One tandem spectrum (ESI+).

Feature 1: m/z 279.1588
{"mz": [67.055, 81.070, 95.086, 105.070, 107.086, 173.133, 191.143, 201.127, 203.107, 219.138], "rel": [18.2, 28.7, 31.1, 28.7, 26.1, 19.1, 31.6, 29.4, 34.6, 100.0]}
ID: Likely formula C16H22O4 ([M+H]+, ion C16H23O4+). Estimated probability 0.89. RT = 202 s.
Fragment ions: 67.055: C5H7+; 81.070: C6H9+ loss of C10H14O4; 95.086: C7H11+ loss of C9H12O4; 105.070: C8H9+ loss of C8H14O4; 107.086: C8H11+ loss of C8H12O4; 173.133: C13H17+ loss of C3H6O4; 191.143: C13H19O+ loss of C3H4O3; 201.127: C14H17O+ loss of C2H6O3; 203.107: C13H15O2+ loss of C3H8O2; 219.138: C14H19O2+ loss of C2H4O2
Ranked candidates for C16H22O4 [M+H]+: COC(=O)C1(C)CCCC2(C)C3=CC(=O)OC3CCC12, p=0.07; COC(=O)C1(C)CCCC2(C)C3=C(CCC12)C(=O)OC3, p=0.06; something else, p=0.87

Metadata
Source given for the study: environmental samples
MS platform: Q Exactive
Preparation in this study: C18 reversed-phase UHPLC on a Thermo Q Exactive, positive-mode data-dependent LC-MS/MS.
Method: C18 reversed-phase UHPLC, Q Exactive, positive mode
Dataset: EMP 500 Metabolomics
